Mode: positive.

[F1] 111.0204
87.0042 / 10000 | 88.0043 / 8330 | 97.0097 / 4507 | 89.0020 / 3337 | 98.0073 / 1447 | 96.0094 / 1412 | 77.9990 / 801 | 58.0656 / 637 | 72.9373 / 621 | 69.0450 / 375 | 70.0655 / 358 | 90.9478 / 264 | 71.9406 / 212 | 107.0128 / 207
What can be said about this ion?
Unassigned. Elutes at 377 s.

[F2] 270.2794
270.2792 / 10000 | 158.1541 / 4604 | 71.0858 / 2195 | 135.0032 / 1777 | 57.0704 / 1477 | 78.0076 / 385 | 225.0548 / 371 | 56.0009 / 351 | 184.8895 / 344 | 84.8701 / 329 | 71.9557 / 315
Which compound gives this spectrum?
C17H36NO+; most likely C17H35NO as [M+H]+. No structure assigned. Elutes at 397 s.
Annotated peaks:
- m/z 270.2792 C17H36NO+ (precursor)
- m/z 158.1541 C9H20NO+
- m/z 71.0858 C5H11+
- m/z 57.0704 C4H9+
Possible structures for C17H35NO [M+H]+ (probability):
- N,N-bis(2-ethylhexyl)formamide, CCCCC(CC)CN(C=O)CC(CC)CCCC 0.24
- N-octylnonanamide, CCCCCCCCNC(=O)CCCCCCCC 0.06
- N,N-dioctylformamide, CCCCCCCCN(C=O)CCCCCCCC 0.04
- not listed 0.66

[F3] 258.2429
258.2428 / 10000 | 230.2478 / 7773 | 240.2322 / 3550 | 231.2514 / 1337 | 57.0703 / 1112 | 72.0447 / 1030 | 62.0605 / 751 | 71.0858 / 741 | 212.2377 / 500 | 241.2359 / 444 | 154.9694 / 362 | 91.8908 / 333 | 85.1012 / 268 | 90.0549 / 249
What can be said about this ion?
C15H32NO2+; most likely C15H31NO2 as [M+H]+. No structure assigned. Class: Carboxylic acids and derivatives. Elutes at 323 s.
Annotated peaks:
- m/z 258.2428 C15H32NO2+ (precursor)
- m/z 240.2322 C15H30NO+ (H2O lost)
- m/z 230.2478 C14H32NO+ (CO lost)
- m/z 212.2377 C14H30N+ (CH2O2 lost)
- m/z 72.0447 C3H6NO+
- m/z 71.0858 C5H11+
- m/z 62.0605 C2H8NO+
- m/z 57.0703 C4H9+
Possible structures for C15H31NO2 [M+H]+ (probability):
- CCCCCCCCCCCCN(C=O)CCO (in silico) 0.20
- not listed 0.80

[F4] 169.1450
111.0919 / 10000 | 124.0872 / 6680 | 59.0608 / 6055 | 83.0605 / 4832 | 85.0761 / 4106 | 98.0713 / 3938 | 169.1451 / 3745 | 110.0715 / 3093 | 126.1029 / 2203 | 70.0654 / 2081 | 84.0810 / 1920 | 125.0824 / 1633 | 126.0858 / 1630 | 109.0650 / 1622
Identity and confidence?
C8H17N4+; most likely C8H16N4 as [M+H]+. No structure assigned. Elutes at 444 s.
Annotated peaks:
- m/z 169.1451 C8H17N4+ (precursor)
- m/z 126.1029 C6H12N3+ (C2H5N lost)
- m/z 125.0824 C5H9N4+ (C3H8 lost)
- m/z 124.0872 C6H10N3+ (C2H7N lost)
- m/z 111.0919 C6H11N2+ (C2H6N2 lost)
- m/z 110.0715 C5H8N3+ (C3H9N lost)
- m/z 98.0713 C4H8N3+ (C4H9N lost)
- m/z 85.0761 C4H9N2+ (C4H8N2 lost)
- m/z 84.0810 C5H10N+ (C3H7N3 lost)
- m/z 83.0605 C4H7N2+ (C4H10N2 lost)
- m/z 70.0654 C4H8N+ (C4H9N3 lost)
- m/z 59.0608 C2H7N2+

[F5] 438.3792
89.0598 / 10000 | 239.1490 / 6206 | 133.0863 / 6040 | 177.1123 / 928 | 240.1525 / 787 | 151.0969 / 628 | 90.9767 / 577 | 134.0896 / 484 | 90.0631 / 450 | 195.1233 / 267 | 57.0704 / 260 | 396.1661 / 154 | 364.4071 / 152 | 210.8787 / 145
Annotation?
C23H52NO6+; most likely C23H48O6 as [M+NH4]+. No structure assigned. Class: Organooxygen compounds. Elutes at 375 s.
Annotated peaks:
- m/z 239.1490 C10H23O6+
- m/z 151.0969 C6H15O4+
Possible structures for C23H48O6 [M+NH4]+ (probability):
- 2-[2-[2-[2-(2-tridecoxyethoxy)ethoxy]ethoxy]ethoxy]ethanol, CCCCCCCCCCCCCOCCOCCOCCOCCOCCO 0.13
- CCCCCCCCCCCC(C)OCCOCCOCCOCCOCCO (in silico) 0.08
- CCCCCCCC(CCCCC)OCCOCCOCCOCCOCCO 0.03
- not listed 0.76

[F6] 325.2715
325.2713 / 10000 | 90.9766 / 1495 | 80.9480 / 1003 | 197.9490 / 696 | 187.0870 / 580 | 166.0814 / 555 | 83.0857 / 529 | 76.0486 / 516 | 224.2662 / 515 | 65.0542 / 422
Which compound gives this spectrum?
Not annotated. Elutes at 399 s.

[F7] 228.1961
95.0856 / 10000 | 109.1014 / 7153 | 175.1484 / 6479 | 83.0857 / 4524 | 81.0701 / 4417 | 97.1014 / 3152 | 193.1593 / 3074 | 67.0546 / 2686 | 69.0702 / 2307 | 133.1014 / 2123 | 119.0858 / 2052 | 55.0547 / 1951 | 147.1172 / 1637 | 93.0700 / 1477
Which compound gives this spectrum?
The ion is C13H26NO2+. Class: Fatty Acyls. Elutes at 251 s.
Annotated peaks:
- m/z 193.1593 C13H21O+ (H2O + NH3 lost)
- m/z 175.1484 C13H19+ (2 H2O + NH3 lost)
- m/z 147.1172 C11H15+ (C2H11NO2 lost)
- m/z 133.1014 C10H13+ (C3H13NO2 lost)
- m/z 119.0858 C9H11+
- m/z 109.1014 C8H13+
- m/z 97.1014 C7H13+
- m/z 95.0856 C7H11+
- m/z 93.0700 C7H9+
- m/z 83.0857 C6H11+
- m/z 81.0701 C6H9+
- m/z 69.0702 C5H9+
- m/z 67.0546 C5H7+
- m/z 55.0547 C4H7+

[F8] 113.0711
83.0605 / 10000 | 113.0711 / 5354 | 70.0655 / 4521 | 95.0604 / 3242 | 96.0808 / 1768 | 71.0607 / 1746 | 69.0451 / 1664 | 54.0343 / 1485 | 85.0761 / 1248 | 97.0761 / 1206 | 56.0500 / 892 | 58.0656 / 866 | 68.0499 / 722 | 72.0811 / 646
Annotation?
C5H9N2O+; most likely C5H8N2O as [M+H]+. No structure assigned. Elutes at 426 s.
Annotated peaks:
- m/z 113.0711 C5H9N2O+ (precursor)
- m/z 95.0604 C5H7N2+ (H2O lost)
- m/z 85.0761 C4H9N2+ (CO lost)
- m/z 83.0605 C4H7N2+ (CH2O lost)
- m/z 71.0607 C3H7N2+ (C2H2O lost)
- m/z 70.0655 C4H8N+ (HNCO lost)
- m/z 69.0451 C3H5N2+ (C2H4O lost)
- m/z 68.0499 C4H6N+ (CH3NO lost)
- m/z 58.0656 C3H8N+ (C2HNO lost)
- m/z 56.0500 C3H6N+ (C2H3NO lost)
- m/z 54.0343 C3H4N+ (C2H5NO lost)

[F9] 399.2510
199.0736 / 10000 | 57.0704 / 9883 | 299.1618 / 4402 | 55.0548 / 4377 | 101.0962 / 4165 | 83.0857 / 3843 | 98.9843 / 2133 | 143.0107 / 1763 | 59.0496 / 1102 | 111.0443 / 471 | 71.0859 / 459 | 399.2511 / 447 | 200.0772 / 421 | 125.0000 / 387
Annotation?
Tri(butoxyethyl)phosphate, CCCCOCCOP(=O)(OCCOCCCC)OCCOCCCC; C18H39O7P, [M+H]+. No standard was run. Class: Organic phosphoric acids and derivatives. Elutes at 334 s.
Annotated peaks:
- m/z 399.2511 C18H40O7P+ (precursor)
- m/z 299.1618 C12H28O6P+ from *OP(=O)(OCCOCCCC)OCCOCCCC
- m/z 199.0736 C6H16O5P+
- m/z 143.0107 C2H8O5P+
- m/z 111.0443 C6H7O2+
- m/z 101.0962 C6H13O+ from *CCOCCCC
- m/z 98.9843 H4O4P+
- m/z 83.0857 C6H11+
- m/z 71.0859 C5H11+
- m/z 59.0496 C3H7O+
- m/z 57.0704 C4H9+ from *CCCC
- m/z 55.0548 C4H7+
Possible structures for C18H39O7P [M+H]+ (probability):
- Tri(butoxyethyl)phosphate, CCCCOCCOP(=O)(OCCOCCCC)OCCOCCCC 0.97
- not listed 0.03

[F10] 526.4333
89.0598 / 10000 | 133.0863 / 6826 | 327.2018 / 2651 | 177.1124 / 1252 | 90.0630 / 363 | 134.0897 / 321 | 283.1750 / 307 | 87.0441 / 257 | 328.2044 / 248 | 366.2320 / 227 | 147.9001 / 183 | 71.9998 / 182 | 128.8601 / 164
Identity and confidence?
C27H60NO8+; most likely C27H56O8 as [M+NH4]+. No structure assigned. Class: Organooxygen compounds. Elutes at 372 s.
Annotated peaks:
- m/z 327.2018 C14H31O8+
Possible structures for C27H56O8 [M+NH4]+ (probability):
- CCCCCCCCCCCCCOCCOCCOCCOCCOCCOCCOCCO 0.19
- CCCCCCCCCCCC(C)OCCOCCOCCOCCOCCOCCOCCO (in silico) 0.10
- not listed 0.71

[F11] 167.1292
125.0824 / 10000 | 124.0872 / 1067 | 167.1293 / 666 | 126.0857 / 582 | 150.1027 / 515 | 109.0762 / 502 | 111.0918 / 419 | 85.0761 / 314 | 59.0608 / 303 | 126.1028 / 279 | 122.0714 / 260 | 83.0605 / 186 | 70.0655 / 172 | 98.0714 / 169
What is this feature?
The ion is C8H15N4+. Elutes at 446 s.
Annotated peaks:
- m/z 167.1293 C8H15N4+ (precursor)
- m/z 150.1027 C8H12N3+ (NH3 lost)
- m/z 125.0824 C5H9N4+ (C3H6 lost)
- m/z 124.0872 C6H10N3+ (C2H5N lost)
- m/z 111.0918 C6H11N2+ (C2H4N2 lost)
- m/z 109.0762 C6H9N2+ (C2H6N2 lost)

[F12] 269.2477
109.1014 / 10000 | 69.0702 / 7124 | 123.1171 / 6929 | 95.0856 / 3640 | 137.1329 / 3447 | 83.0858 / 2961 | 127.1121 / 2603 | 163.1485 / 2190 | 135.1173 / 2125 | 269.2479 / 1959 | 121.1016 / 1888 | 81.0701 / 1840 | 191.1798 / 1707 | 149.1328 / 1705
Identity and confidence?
C17H33O2+; most likely C17H32O2 as [M+H]+. No structure assigned. Elutes at 340 s.
Annotated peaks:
- m/z 269.2479 C17H33O2+ (precursor)
- m/z 191.1798 C14H23+ (C3H10O2 lost)
- m/z 137.1329 C10H17+
- m/z 135.1173 C10H15+
- m/z 127.1121 C8H15O+
- m/z 123.1171 C9H15+
- m/z 121.1016 C9H13+
- m/z 109.1014 C8H13+
- m/z 95.0856 C7H11+
- m/z 83.0858 C6H11+
- m/z 81.0701 C6H9+
- m/z 69.0702 C5H9+
Possible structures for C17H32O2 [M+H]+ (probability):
- CC(O)CC1C(C)(O)CCC2C(C)(C)CCCC21C 0.16
- not listed 0.84

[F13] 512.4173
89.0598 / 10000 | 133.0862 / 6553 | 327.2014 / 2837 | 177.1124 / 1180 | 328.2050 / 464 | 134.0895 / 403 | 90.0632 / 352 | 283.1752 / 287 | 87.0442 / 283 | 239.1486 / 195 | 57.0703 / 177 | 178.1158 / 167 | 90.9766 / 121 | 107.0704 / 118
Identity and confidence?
C26H58NO8+; most likely C26H54O8 as [M+NH4]+. No structure assigned. Class: Organooxygen compounds. Elutes at 353 s.
Annotated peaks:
- m/z 327.2014 C14H31O8+
- m/z 177.1124 C8H17O4+
- m/z 133.0862 C6H13O3+
- m/z 89.0598 C4H9O2+
Possible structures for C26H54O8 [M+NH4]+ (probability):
- Dodecylheptaglycol, CCCCCCCCCCCCOCCOCCOCCOCCOCCOCCOCCO 0.30
- CCCCCCCCCCC(C)OCCOCCOCCOCCOCCOCCOCCO (in silico) 0.05
- not listed 0.65

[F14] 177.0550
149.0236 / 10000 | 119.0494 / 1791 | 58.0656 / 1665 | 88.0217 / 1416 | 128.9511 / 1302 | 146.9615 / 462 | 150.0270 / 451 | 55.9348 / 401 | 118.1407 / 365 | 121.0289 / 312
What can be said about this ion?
The ion is C10H9O3+. May be an in-source fragment. Elutes at 265 s.
Annotated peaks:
- m/z 149.0236 C8H5O3+ (C2H4 lost)
- m/z 119.0494 C8H7O+ (C2H2O2 lost)

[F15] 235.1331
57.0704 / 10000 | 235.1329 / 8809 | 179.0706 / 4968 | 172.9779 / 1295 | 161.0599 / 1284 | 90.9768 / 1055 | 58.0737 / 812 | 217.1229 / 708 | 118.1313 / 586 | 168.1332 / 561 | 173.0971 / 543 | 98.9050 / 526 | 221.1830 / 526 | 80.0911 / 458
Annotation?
C14H19O3+; most likely C14H18O3 as [M+H]+. No structure assigned. Elutes at 278 s.
Annotated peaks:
- m/z 235.1329 C14H19O3+ (precursor)
- m/z 217.1229 C14H17O2+ (H2O lost)
- m/z 179.0706 C10H11O3+ (C4H8 lost)
- m/z 173.0971 C12H13O+ (C2H6O2 lost)
- m/z 161.0599 C10H9O2+ (C4H10O lost)
- m/z 57.0704 C4H9+
Possible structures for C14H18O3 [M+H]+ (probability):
- 7-tert-butyl-5,8-dihydroxy-3,4-dihydro-2H-naphthalen-1-one, CC(C)(C)c1cc(O)c2c(c1O)C(=O)CCC2 0.09
- 1-(3-acetyl-5-tert-butyl-2-hydroxyphenyl)ethanone, CC(=O)c1cc(C(C)(C)C)cc(C(C)=O)c1O 0.04
- CC(C)(C)c1cc(C(=O)O)c(O)c2c1CCC2 0.04
- not listed 0.83

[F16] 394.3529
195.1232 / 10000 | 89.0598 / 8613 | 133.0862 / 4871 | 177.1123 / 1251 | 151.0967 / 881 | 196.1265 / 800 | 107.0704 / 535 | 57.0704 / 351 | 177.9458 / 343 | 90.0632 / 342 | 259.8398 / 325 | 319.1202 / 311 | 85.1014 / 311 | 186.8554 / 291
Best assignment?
C21H48NO5+; most likely C21H44O5 as [M+NH4]+. No structure assigned. Class: Organooxygen compounds. Elutes at 376 s.
Annotated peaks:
- m/z 195.1232 C8H19O5+
- m/z 151.0967 C6H15O4+
- m/z 107.0704 C4H11O3+
Possible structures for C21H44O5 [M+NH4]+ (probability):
- 2-[2-[2-(2-tridecoxyethoxy)ethoxy]ethoxy]ethanol, CCCCCCCCCCCCCOCCOCCOCCOCCO 0.13
- 2-[2-[2-(2-tridecan-7-yloxyethoxy)ethoxy]ethoxy]ethanol, CCCCCCC(CCCCCC)OCCOCCOCCOCCO 0.06
- CCCCCCCCCCCC(C)OCCOCCOCCOCCO (in silico) 0.04
- not listed 0.77

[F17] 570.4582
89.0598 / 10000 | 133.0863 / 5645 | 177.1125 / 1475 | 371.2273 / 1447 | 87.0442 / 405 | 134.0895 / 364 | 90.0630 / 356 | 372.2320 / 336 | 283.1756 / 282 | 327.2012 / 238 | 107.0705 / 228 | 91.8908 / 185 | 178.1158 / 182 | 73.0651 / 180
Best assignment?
C29H64NO9+; most likely C29H60O9 as [M+NH4]+. No structure assigned. Class: Organooxygen compounds. Elutes at 372 s.
Annotated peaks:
- m/z 371.2273 C16H35O9+
- m/z 177.1125 C8H17O4+
- m/z 133.0863 C6H13O3+
- m/z 89.0598 C4H9O2+
- m/z 87.0442 C4H7O2+
Possible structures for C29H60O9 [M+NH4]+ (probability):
- CCCCCCCCCCCC(C)OCCOCCOCCOCCOCCOCCOCCOCCO 0.26
- CCCCCCCCCCCCCOCCOCCOCCOCCOCCOCCOCCOCCO 0.14
- CCCCCCCCCCC(CC)OCCOCCOCCOCCOCCOCCOCCOCCO (in silico) 0.04
- CCCCCCC(CCCCCC)OCCOCCOCCOCCOCCOCCOCCOCCO (in silico) 0.03
- not listed 0.53

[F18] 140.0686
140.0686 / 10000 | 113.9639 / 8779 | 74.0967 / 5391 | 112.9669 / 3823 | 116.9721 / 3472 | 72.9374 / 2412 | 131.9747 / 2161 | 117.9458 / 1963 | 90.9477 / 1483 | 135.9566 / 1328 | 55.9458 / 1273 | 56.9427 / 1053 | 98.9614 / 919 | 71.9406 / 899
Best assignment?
No confident match or formula. Elutes at 368 s.

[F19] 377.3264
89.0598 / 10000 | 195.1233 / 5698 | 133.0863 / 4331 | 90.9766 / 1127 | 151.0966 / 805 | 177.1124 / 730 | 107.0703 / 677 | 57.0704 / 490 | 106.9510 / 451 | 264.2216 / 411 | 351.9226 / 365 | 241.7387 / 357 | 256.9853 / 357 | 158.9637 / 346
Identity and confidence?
C21H45O5+; most likely C21H44O5 as [M+H]+. No structure assigned. Class: Organooxygen compounds. Elutes at 378 s.
Annotated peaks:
- m/z 195.1233 C8H19O5+
- m/z 151.0966 C6H15O4+
- m/z 107.0703 C4H11O3+
- m/z 57.0704 C4H9+
Possible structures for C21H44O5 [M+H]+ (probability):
- 2-[2-[2-(2-tridecoxyethoxy)ethoxy]ethoxy]ethanol, CCCCCCCCCCCCCOCCOCCOCCOCCO 0.46
- 2-[2-[2-[2-(11-methyldodecoxy)ethoxy]ethoxy]ethoxy]ethanol, CC(C)CCCCCCCCCCOCCOCCOCCOCCO 0.03
- not listed 0.51

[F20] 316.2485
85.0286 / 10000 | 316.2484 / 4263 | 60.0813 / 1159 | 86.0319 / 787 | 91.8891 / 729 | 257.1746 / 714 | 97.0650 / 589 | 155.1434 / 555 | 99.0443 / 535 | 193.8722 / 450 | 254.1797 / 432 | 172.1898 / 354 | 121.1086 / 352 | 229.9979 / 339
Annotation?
Lipid: CAR 10:0 (C17H33NO4, [M+H]+). The spectrum gives chain length, not branching or attachment site. Elutes at 242 s.
Annotated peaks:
- m/z 316.2484 C17H34NO4+ (precursor)
- m/z 257.1746 C14H25O4+ (C3H9N lost)
- m/z 155.1434 C10H19O+
- m/z 99.0443 C5H7O2+
- m/z 97.0650 C6H9O+
- m/z 85.0286 C4H5O2+
- m/z 60.0813 C3H10N+

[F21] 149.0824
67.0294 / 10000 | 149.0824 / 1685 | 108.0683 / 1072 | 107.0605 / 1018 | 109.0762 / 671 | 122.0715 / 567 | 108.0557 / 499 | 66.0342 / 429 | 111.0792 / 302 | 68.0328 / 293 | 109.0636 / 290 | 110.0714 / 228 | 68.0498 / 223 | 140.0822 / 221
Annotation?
The ion is C7H9N4+. Elutes at 445 s.
Annotated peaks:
- m/z 149.0824 C7H9N4+ (precursor)
- m/z 122.0715 C6H8N3+ (HCN lost)
- m/z 109.0762 C6H9N2+ (CN2 lost)
- m/z 108.0683 C6H8N2+•
- m/z 108.0557 C5H6N3+ (C2H3N lost)
- m/z 107.0605 C6H7N2+ (CH2N2 lost)
- m/z 67.0294 C3H3N2+ (C4H6N2 lost)
- m/z 66.0342 C4H4N+ (C3H5N3 lost)

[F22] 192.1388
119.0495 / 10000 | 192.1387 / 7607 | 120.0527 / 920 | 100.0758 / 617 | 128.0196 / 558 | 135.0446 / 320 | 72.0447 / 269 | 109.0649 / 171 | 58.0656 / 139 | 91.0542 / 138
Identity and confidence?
The ion is C12H18NO+. Class: Benzene and substituted derivatives. Elutes at 237 s.
Annotated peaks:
- m/z 192.1387 C12H18NO+ (precursor)
- m/z 119.0495 C8H7O+ (C4H11N lost)
- m/z 100.0758 C5H10NO+ (C7H8 lost)

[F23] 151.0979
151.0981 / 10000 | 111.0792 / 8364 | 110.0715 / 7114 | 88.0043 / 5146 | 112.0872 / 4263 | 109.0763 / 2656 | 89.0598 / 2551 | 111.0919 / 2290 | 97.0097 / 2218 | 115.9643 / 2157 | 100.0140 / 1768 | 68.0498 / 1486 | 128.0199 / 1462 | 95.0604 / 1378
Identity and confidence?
The ion is C7H11N4+. Elutes at 416 s.
Annotated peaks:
- m/z 151.0981 C7H11N4+ (precursor)
- m/z 112.0872 C5H10N3+ (C2HN lost)
- m/z 111.0919 C6H11N2+ (CN2 lost)
- m/z 110.0715 C5H8N3+ (C2H3N lost)
- m/z 109.0763 C6H9N2+ (CH2N2 lost)
- m/z 95.0604 C5H7N2+ (C2H4N2 lost)
- m/z 68.0498 C4H6N+ (C3H5N3 lost)

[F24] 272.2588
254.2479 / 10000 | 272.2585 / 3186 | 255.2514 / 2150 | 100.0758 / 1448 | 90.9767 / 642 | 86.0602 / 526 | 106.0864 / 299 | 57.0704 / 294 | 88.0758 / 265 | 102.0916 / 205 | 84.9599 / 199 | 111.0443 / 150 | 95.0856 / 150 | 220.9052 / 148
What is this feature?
C16H34NO2+; most likely C16H33NO2 as [M+H]+. No structure assigned. Elutes at 261 s.
Annotated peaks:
- m/z 272.2585 C16H34NO2+ (precursor)
- m/z 254.2479 C16H32NO+ (H2O lost)
- m/z 100.0758 C5H10NO+
- m/z 86.0602 C4H8NO+
Possible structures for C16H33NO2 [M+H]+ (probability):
- CCCCCCCCCCCCN1CCOC(O)C1 (in silico) 0.11
- not listed 0.89

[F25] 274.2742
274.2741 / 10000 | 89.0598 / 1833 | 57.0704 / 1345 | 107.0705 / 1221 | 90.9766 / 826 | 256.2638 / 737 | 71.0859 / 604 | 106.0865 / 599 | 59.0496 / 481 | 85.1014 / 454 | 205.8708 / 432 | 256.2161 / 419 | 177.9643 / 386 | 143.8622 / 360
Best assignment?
The ion is C16H36NO2+. Elutes at 366 s.
Annotated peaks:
- m/z 274.2741 C16H36NO2+ (precursor)
- m/z 256.2638 C16H34NO+ (H2O lost)
- m/z 106.0865 C4H12NO2+
- m/z 85.1014 C6H13+
- m/z 71.0859 C5H11+
- m/z 59.0496 C3H7O+
- m/z 57.0704 C4H9+

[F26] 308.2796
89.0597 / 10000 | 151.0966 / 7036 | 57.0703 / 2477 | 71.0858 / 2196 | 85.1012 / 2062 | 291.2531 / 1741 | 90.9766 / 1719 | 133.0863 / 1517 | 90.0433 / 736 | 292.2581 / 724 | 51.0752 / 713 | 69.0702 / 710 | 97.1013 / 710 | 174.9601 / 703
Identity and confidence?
C16H38NO4+; most likely C16H34O4 as [M+NH4]+. No structure assigned. Class: Organooxygen compounds. Elutes at 323 s.
Annotated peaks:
- m/z 291.2531 C16H35O4+ (NH3 lost)
- m/z 151.0966 C6H15O4+
- m/z 97.1013 C7H13+
- m/z 85.1012 C6H13+
- m/z 71.0858 C5H11+
- m/z 69.0702 C5H9+
- m/z 57.0703 C4H9+
Possible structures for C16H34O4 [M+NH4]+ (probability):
- 2-[2-(2-decoxyethoxy)ethoxy]ethanol, CCCCCCCCCCOCCOCCOCCO 0.49
- 2-[2-[2-(8-methylnonoxy)ethoxy]ethoxy]ethanol, CC(C)CCCCCCCOCCOCCOCCO 0.14
- 2-[2-[2-(3-methylnonoxy)ethoxy]ethoxy]ethanol, CCCCCCC(C)CCOCCOCCOCCO 0.06
- 2-[2-[2-(7-methylnonoxy)ethoxy]ethoxy]ethanol, CCC(C)CCCCCCOCCOCCOCCO 0.04
- not listed 0.27

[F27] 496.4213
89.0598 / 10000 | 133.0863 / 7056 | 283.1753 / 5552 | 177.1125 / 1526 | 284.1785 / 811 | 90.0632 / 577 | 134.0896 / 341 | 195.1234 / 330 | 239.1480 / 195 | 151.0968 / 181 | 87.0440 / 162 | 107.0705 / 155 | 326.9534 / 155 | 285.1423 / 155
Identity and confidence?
C26H58NO7+; most likely C26H54O7 as [M+NH4]+. No structure assigned. Class: Organooxygen compounds. Elutes at 394 s.
Annotated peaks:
- m/z 283.1753 C12H27O7+
Possible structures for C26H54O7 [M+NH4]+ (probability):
- 3,6,9,12,15,18-Hexaoxadotriacontan-1-ol, CCCCCCCCCCCCCCOCCOCCOCCOCCOCCOCCO 0.30
- CCCCCCCCCCCCC(C)OCCOCCOCCOCCOCCOCCO (in silico) 0.07
- not listed 0.63

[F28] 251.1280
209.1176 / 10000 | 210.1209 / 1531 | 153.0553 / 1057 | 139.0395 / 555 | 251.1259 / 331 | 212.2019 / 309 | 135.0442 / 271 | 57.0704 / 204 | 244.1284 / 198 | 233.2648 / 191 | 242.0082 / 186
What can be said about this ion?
The ion is C14H19O4+. Elutes at 271 s.
Annotated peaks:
- m/z 251.1259 C14H19O4+ (precursor)
- m/z 209.1176 C12H17O3+ (C2H2O lost)
- m/z 153.0553 C8H9O3+ (C6H10O lost)
- m/z 139.0395 C7H7O3+
Possible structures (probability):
- CCCCCc1oc(CCC(=O)O)c(C(=O)O)c1C as [M+H-H2O]+ 0.12
- (7-methoxy-2,2-dimethyl-3,4-dihydrochromen-6-yl) acetate, COc1cc2c(cc1OC(C)=O)CCC(C)(C)O2 as [M+H]+ 0.10
- not listed 0.78

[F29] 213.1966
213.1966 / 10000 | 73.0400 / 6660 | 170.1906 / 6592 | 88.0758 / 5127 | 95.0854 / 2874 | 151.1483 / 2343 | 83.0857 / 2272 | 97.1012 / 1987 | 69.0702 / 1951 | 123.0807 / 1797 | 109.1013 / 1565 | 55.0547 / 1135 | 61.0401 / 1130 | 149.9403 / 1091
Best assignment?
C12H25N2O+; most likely C12H24N2O as [M+H]+. No structure assigned. Elutes at 238 s.
Annotated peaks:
- m/z 213.1966 C12H25N2O+ (precursor)
- m/z 170.1906 C11H24N+ (HNCO lost)
- m/z 151.1483 C11H19+ (CH6N2O lost)
- m/z 109.1013 C8H13+
- m/z 97.1012 C7H13+
- m/z 95.0854 C7H11+
- m/z 88.0758 C4H10NO+
- m/z 83.0857 C6H11+
- m/z 73.0400 C2H5N2O+
- m/z 69.0702 C5H9+
- m/z 55.0547 C4H7+
Possible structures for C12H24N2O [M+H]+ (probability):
- C=CCCCCCCCCCNC(N)=O (in silico) 0.20
- 5-nonyl-4,5-dihydro-1,3-oxazol-2-amine, CCCCCCCCCC1CN=C(N)O1 0.05
- not listed 0.75

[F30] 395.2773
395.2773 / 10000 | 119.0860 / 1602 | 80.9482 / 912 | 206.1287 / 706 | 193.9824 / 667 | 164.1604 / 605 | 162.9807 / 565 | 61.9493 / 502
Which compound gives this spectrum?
No confident match or formula. Elutes at 337 s.

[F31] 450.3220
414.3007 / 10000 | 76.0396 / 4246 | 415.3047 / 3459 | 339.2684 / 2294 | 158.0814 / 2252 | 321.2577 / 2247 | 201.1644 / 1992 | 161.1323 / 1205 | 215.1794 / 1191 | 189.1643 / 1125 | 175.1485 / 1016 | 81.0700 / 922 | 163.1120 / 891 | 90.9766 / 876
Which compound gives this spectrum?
[M+H]+ of C26H43NO5: Glycoursodeoxycholic acid, CC(CCC(=O)NCC(=O)O)C1CCC2C3C(O)CC4CC(O)CCC4(C)C3CCC12C, or an isomer much like it. Class: Steroids and steroid derivatives. Elutes at 260 s.
Annotated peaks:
- m/z 414.3007 C26H40NO3+ (2 H2O lost)
- m/z 339.2684 C24H35O+
- m/z 321.2577 C24H33+
- m/z 215.1794 C16H23+
- m/z 201.1644 C15H21+
- m/z 189.1643 C14H21+
- m/z 175.1485 C13H19+
- m/z 163.1120 C11H15O+
- m/z 161.1323 C12H17+
- m/z 158.0814 C7H12NO3+
- m/z 81.0700 C6H9+
- m/z 76.0396 C2H6NO2+
Possible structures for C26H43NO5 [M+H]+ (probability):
- Glycoursodeoxycholic acid, CC(CCC(=O)NCC(=O)O)C1CCC2C3C(O)CC4CC(O)CCC4(C)C3CCC12C 0.39
- glycodeoxycholic acid, CC(CCC(=O)NCC(=O)O)C1CCC2C3CCC4CC(O)CCC4(C)C3CC(O)C12C 0.06
- Glycohyodeoxycholic acid, CC(CCC(=O)NCC(=O)O)C1CCC2C3CC(O)C4CC(O)CCC4(C)C3CCC12C 0.05
- not listed 0.50

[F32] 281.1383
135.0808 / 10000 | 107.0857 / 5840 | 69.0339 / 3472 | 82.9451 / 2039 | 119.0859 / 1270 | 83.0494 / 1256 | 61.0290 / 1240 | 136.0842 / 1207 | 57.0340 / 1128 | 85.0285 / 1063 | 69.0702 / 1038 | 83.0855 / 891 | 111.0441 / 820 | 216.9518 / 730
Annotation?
The ion is C15H21O5+. Elutes at 286 s.
Annotated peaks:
- m/z 135.0808 C9H11O+
- m/z 119.0859 C9H11+
- m/z 111.0441 C6H7O2+
- m/z 107.0857 C8H11+
- m/z 85.0285 C4H5O2+
- m/z 83.0855 C6H11+
- m/z 83.0494 C5H7O+
- m/z 69.0702 C5H9+
- m/z 69.0339 C4H5O+
- m/z 61.0290 C2H5O2+
- m/z 57.0340 C3H5O+
Possible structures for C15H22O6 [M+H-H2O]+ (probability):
- Cc1ccc(C2OC(CO)C(O)C(C(O)CO)O2)cc1C 0.27
- Cc1ccc(C2OCC(O)C(C(O)C(O)CO)O2)cc1C 0.09
- Cc1ccc(C2OCC(O)C(C(O)C(O)CO)O2)c(C)c1 0.07
- not listed 0.57

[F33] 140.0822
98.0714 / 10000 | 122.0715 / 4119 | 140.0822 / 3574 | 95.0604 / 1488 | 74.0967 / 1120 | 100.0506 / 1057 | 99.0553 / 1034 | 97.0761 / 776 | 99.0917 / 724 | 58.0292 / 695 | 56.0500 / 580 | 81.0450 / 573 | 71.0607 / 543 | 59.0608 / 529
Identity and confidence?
The ion is C6H10N3O+. Elutes at 443 s.
Annotated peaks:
- m/z 140.0822 C6H10N3O+ (precursor)
- m/z 122.0715 C6H8N3+ (H2O lost)
- m/z 100.0506 C3H6N3O+ (C3H4 lost)
- m/z 99.0553 C4H7N2O+ (C2H3N lost)
- m/z 98.0714 C4H8N3+ (C2H2O lost)
- m/z 97.0761 C5H9N2+ (HNCO lost)
- m/z 95.0604 C5H7N2+ (CH3NO lost)
- m/z 81.0450 C4H5N2+ (C2H5NO lost)
- m/z 71.0607 C3H7N2+ (C3H3NO lost)
- m/z 59.0608 C2H7N2+ (C4H3NO lost)
- m/z 58.0292 C2H4NO+ (C4H6N2 lost)
- m/z 56.0500 C3H6N+ (C3H4N2O lost)
